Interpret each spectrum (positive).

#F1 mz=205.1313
dominant: 178.1205 [C9H17NNaO+ (loss of HCN)] 205.1315 [C10H18N2NaO+ (precursor)]
trace: 84.9599 122.8741 179.1240
Interpretation: Ion formula C10H18N2NaO+; adduct and structure open. Observed at 2.5 min.

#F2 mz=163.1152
dominant: 79.0215 [C2H7OS+ (loss of C6H12)] 100.0245 139.9825
major: 57.0705 [C4H9+] 69.0704 [C5H9+ (loss of C3H10OS)] 71.0859 [C5H11+ (loss of C3H8OS)] 85.1015 [C6H13+ (loss of C2H6OS)] 116.9665 118.0352 121.0684 [C5H13OS+ (loss of C3H6)] 163.1153 [C8H19OS+ (precursor)]
minor: 80.9212 80.9454 82.0140 105.0338 122.8743
trace: 50.9905 84.9600 122.0197 123.0409 140.0302 140.9823
Interpretation: Ion C8H19OS+, likely [M+H]+ of C8H18OS; structure open. Observed at 2.6 min.

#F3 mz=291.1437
dominant: 69.0338 [C4H5O+] 87.0442 [C4H7O2+] 101.0597 [C5H9O2+]
major: 59.0496 [C3H7O+] 80.9482 99.0443 [C5H7O2+] 119.0705 [C5H11O3+] 147.1175 [C11H15+]
minor: 71.0502 [C4H7O+] 81.0700 [C6H9+] 82.9452 110.9686 119.0854 [C9H11+] 121.1012 [C9H13+] 133.1013 [C10H13+] 135.0808 [C9H11O+] 137.0964 [C9H13O+] 148.9996 173.1335 197.1318 215.1434 245.9029 273.1855
Interpretation: Ion C13H23O7+, likely [M+H]+ of C13H22O7; structure open. Observed at 2.7 min.
Possible structures for C13H22O7 [M+H]+ (probability): COC(=O)CC(C)OC(=O)CC(C)OC(=O)CC(C)O: 53% | 3-[3-(4-hydroxybutanoyloxy)pentanoyloxy]butanoic acid, CCC(CC(=O)OC(C)CC(=O)O)OC(=O)CCCO: 4% | other: 43%

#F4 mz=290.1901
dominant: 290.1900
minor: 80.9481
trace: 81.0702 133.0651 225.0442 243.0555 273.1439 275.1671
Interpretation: Unknown. Observed at 3.0 min.

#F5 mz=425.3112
dominant: 59.0496 [C3H7O+]
major: 117.0911 [C6H13O2+]
minor: 57.0340 [C3H5O+] 175.1330 [C9H19O3+] 324.2167
trace: 115.0754 [C6H11O2+] 425.3094 [C21H45O8+ (precursor)]
Interpretation: C21H44O8, seen as [M+H]+. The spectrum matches PPG (7), CC(O)COC(C)COC(C)COC(C)COC(C)COC(C)COC(C)CO (MSI level 2). Observed at 3.0 min.

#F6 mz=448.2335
dominant: 105.0701 [C8H9+] 119.0856 [C9H11+] 121.0648 [C8H9O+] 135.0806 [C9H11O+] 361.1086
major: 107.0861 [C8H11+] 149.0594 [C9H9O2+] 151.0762 [C9H11O2+] 379.1194
minor: 57.0343 [C3H5O+] 69.0339 [C4H5O+] 81.0064 83.0496 [C5H7O+] 85.0290 [C4H5O2+] 87.0443 [C4H7O2+] 89.0599 98.0005 103.0390 [C4H7O3+] 111.0442 [C6H7O2+] 120.0895 129.0549 [C6H9O3+] 133.0656 [C9H9O+] 137.0604 [C8H9O2+] 147.0650 [C6H11O4+] 152.0413 170.2025 380.1267 413.4591
Interpretation: Ion C24H34NO7+, likely [M+NH4]+ of C24H30O7; structure open. Observed at 3.1 min.

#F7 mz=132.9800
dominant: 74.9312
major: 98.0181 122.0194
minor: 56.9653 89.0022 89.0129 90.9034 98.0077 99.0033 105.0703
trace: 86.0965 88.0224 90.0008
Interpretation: No confident match or formula. Observed at 3.2 min.

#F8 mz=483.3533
dominant: 59.0496 [C3H7O+]
major: 117.0913 [C6H13O2+]
minor: 57.0340 [C3H5O+] 80.9480 89.0599 175.1327 [C9H19O3+]
trace: 60.0525 66.0221 74.0959 85.8699 87.0446 115.0753 [C6H11O2+] 133.0648 133.0862 245.0482 447.3440
Interpretation: Neutral formula C24H50O9 ([M+H]+); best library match PPG (8), SMILES C(OC(C)COC(C)COC(C)CO)C(C)OCC(C)OCC(C)OCC(C)OCC(C)O. Observed at 3.3 min.

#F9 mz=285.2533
dominant: 268.2271 [C16H30NO2+ (loss of NH3)]
major: 59.0609 [C2H7N2+]
minor: 57.0704 [C4H9+] 81.0702 [C6H9+] 83.0857 [C6H11+] 95.0857 [C7H11+] 109.1015 [C8H13+] 121.1012 [C9H13+] 123.1168 [C9H15+] 135.1171 [C10H15+] 152.1433 [C10H18N+] 166.1592 [C11H20N+] 205.1955 [C15H25+ (loss of CH8N2O2)] 222.2222 [C15H28N+ (loss of CH5NO2)] 249.1854 269.2318
trace: 69.0703 71.0858 93.0701 97.1016 107.0859 138.1279 149.1327 180.1749 232.2063 250.2166
Interpretation: Ion formula C16H33N2O2+; adduct and structure open. Observed at 3.3 min.
Possible structures for C16H29NO2 [M+NH4]+ (probability): 15-cyanopentadecanoic acid, N#CCCCCCCCCCCCCCCC(=O)O: 18% | other: 82%

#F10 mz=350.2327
dominant: 134.0601 [C8H8NO+] 135.0442 [C8H7O2+] 152.0708 [C8H10NO2+]
major: 107.0494 [C7H7O+] 198.1854 [C12H24NO+]
minor: 57.0341 [C3H5O+] 80.9481 81.0702 [C6H9+] 83.0856 [C6H11+] 121.1011 [C9H13+] 163.1485 [C12H19+] 181.1589 [C12H21O+] 216.1972 [C12H26NO2+] 332.2237 [C20H30NO3+ (loss of H2O)]
trace: 55.0548 59.0497 69.0703 93.0701 95.0858 97.0652 97.1014 107.0854 109.1014 123.1168 202.1080 216.1230 240.8591 243.1463
Interpretation: Ion formula C20H32NO4+; adduct and structure open. Observed at 3.4 min.

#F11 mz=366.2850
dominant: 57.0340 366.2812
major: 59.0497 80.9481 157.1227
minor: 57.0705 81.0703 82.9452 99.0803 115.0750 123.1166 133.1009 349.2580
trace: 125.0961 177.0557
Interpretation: Not annotated. Observed at 3.4 min.

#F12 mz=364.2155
dominant: 156.0327 [C3H10NO4S+]
major: 138.0220 [C3H8NO3S+]
minor: 80.9483 95.0855 [C7H11+] 364.2110
trace: 57.0707 69.0706
Interpretation: Ion formula C17H34NO5S+; adduct and structure open. Observed at 3.6 min.

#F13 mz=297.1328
dominant: 133.0650 [C9H9O+]
minor: 95.0857 [C7H11+] 134.0683
trace: 67.0547 69.0338 81.0701 83.0494 105.0700 107.0856 109.1015 123.0810 129.0546 279.2322
Interpretation: Ion C15H21O6+, likely [M+H]+ of C15H20O6; structure open. Observed at 3.6 min.

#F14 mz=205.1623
dominant: 205.1623 [C11H25OS+ (precursor)]
major: 57.0704 [C4H9+] 71.0859 [C5H11+] 85.1013 [C6H13+] 121.0684 [C5H13OS+ (loss of C6H12)] 135.0839 [C6H15OS+ (loss of C5H10)]
minor: 55.0549 [C4H7+] 69.0704 [C5H9+] 79.0216 [C2H7OS+] 83.0858 [C6H11+] 113.9637 131.9747
trace: 53.0027 105.0701 107.0535 117.0709 119.0855 119.1432 122.8741 145.1021 147.1166 159.1172 163.9738
Interpretation: Ion C11H25OS+, likely [M+H]+ of C11H24OS; structure open. Observed at 3.7 min.

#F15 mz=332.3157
dominant: 332.3155 [C19H42NO3+ (precursor)]
major: 270.2792 [C17H36NO+ (loss of C2H6O2)]
minor: 88.0757 [C4H10NO+] 91.0540 [C7H7+] 102.0914 [C5H12NO+]
trace: 57.0704 58.0656 [C3H8N+] 70.0656 [C4H8N+] 71.0859 [C5H11+] 80.9478 81.0700 [C6H9+] 82.9450 87.0441 93.0694 95.0856 [C7H11+] 107.0856 [C8H11+] 109.1012 [C8H13+] 118.0861 119.0860 123.1168 [C9H15+] 135.1169 152.0703 271.2819 273.1864 298.6905 314.3057
Interpretation: Ion formula C19H42NO3+; adduct and structure open. Class: Organonitrogen compounds. Observed at 3.8 min.

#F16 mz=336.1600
dominant: 136.0526 [C8H8O2+•]
major: 124.1123 [C8H14N+] 336.1609 [C21H22NO3+ (precursor)]
minor: 81.0700 [C6H9+] 123.1171 [C9H15+] 242.1397
trace: 80.9484 127.8881 137.0564 165.0075 197.0675 201.1640 207.2510
Interpretation: Precursor ion composition C21H22NO3+; no structure assigned. Observed at 3.8 min.

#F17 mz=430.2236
dominant: 178.0148 [C3H9NNaO4S+]
major: 133.0649 [C9H9O+] 160.0045 [C3H7NNaO3S+] 412.2141 [C19H35NNaO5S+ (loss of H2O)] 430.2236 [C19H37NNaO6S+ (precursor)]
minor: 80.9480
trace: 119.0860 413.2184
Interpretation: Ion C19H37NNaO6S+, likely [M+Na]+ of C19H37NO6S; structure open. Class: Fatty Acyls. Observed at 3.9 min.

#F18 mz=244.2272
dominant: 69.0703 [C5H9+] 83.0858 [C6H11+] 97.1013 [C7H13+] 191.1796 [C14H23+ (loss of 2 H2O + NH3)] 209.1903 [C14H25O+ (loss of H2O + NH3)] 226.2169 [C14H28NO+ (loss of H2O)]
major: 55.0548 [C4H7+] 57.0704 [C4H9+] 71.0859 [C5H11+] 81.0701 [C6H9+] 95.0857 [C7H11+] 97.0650 [C6H9O+] 100.0759 [C5H10NO+] 107.0856 [C8H11+] 109.1014 [C8H13+] 111.0806 [C7H11O+] 111.1170 [C8H15+] 114.0915 [C6H12NO+] 121.1013 [C9H13+] 135.1170
minor: 67.0546 [C5H7+] 85.1014 [C6H13+] 86.0602 93.0699 [C7H9+] 123.1168 [C9H15+] 125.0963 [C8H13O+] 128.1072 [C7H14NO+] 149.1327 [C11H17+ (loss of C3H13NO2)]
Interpretation: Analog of FA 14:1; mass difference +17.0265, +H3N. That gives C14H30NO2+. Reads as ammonia added, most simply the ammonium adduct of the same compound. The scaffold is a hypothesis. Observed at 4.1 min.

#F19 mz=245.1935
dominant: 245.1934 [C14H29OS+ (precursor)]
major: 57.0704 [C4H9+] 69.0702 [C5H9+] 83.0857 [C6H11+] 105.0371 [C4H9OS+]
minor: 55.0548 [C4H7+] 62.9904 [CH3OS+] 71.0859 [C5H11+] 77.0058 [C2H5OS+] 81.0703 [C6H9+] 85.1016 [C6H13+] 91.0213 [C3H7OS+] 95.0857 [C7H11+] 97.1013 [C7H13+] 111.1171 [C8H15+] 119.0530 [C5H11OS+]
trace: 67.0547 [C5H7+] 87.0267 [C4H7S+] 96.0889 109.1014 [C8H13+] 115.0579 [C6H11S+] 122.8742 123.1164 [C9H15+] 125.1324 [C9H17+] 133.0682 [C6H13OS+] 137.1325 [C10H17+] 224.2612 240.9110
Interpretation: Ion C14H29OS+, likely [M+H]+ of C14H28OS; structure open. Observed at 4.1 min.

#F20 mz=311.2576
dominant: 67.0548 [C5H7+] 69.0702 [C5H9+] 80.9481 81.0702 [C6H9+] 93.0699 [C7H9+] 95.0856 [C7H11+] 109.1014 [C8H13+] 139.1117 [C9H15O+] 247.2060 [C17H27O+ (loss of C2H8O2)] 293.2130
major: 55.0548 [C4H7+] 57.0704 [C4H9+] 71.0859 [C5H11+] 79.0544 [C6H7+] 82.9452 83.0857 [C6H11+] 97.1013 [C7H13+] 107.0856 [C8H11+] 111.0440 121.1013 [C9H13+] 123.1169 [C9H15+] 133.1011 [C10H13+] 135.1168 [C10H15+] 156.0772 229.1954 [C17H25+ (loss of C2H10O3)] 275.2012 279.2318 311.2571 [C19H35O3+ (precursor)]
Interpretation: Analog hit: FA 18:1 | [M+H]+ | delta +27.9949 | +CO. Likely C19H34O3, observed as [M+H]+. The scaffold is a hypothesis. Observed at 4.1 min.

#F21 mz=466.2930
dominant: 325.2737 [C20H37O3+]
major: 62.0607 [C2H8NO+] 80.9483
minor: 69.0706 [C5H9+] 81.0702 [C6H9+] 83.0859 [C6H11+] 123.9957 214.2656 408.3512 422.3841
Interpretation: [M+H]+ of LPE 17:1, C22H44NO7P (rule-based lipid annotation). Observed at 4.2 min.

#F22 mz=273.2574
dominant: 57.0704 [C4H9+] 81.0700 [C6H9+] 90.0551 95.0857 [C7H11+] 109.1015 [C8H13+] 123.1172 [C9H15+] 149.1327 [C11H17+] 163.1484 [C12H19+] 273.2572 [C20H33+ (precursor)]
major: 62.0605 67.0548 [C5H7+] 69.0702 [C5H9+] 71.0859 [C5H11+] 80.9480 83.0859 [C6H11+] 93.0700 [C7H9+] 107.0857 [C8H11+] 119.0859 [C9H11+] 121.1010 [C9H13+] 135.1167 [C10H15+] 161.1326 [C12H17+] 177.1636 [C13H21+ (loss of C7H12)] 189.1641 [C14H21+ (loss of C6H12)] 203.1797 [C15H23+ (loss of C5H10)] 217.1964 [C16H25+ (loss of C4H8)] 255.1739
minor: 106.0864 191.1790 [C14H23+ (loss of C6H10)]
Interpretation: Ion formula C20H33+; adduct and structure open. Observed at 4.2 min.

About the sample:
Source given for the study: environmental samples
Acquired on: Q Exactive
Preparation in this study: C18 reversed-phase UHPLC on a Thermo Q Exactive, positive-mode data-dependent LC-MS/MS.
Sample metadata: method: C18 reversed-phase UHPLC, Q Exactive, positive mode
Title: EMP 500 Metabolomics
Repository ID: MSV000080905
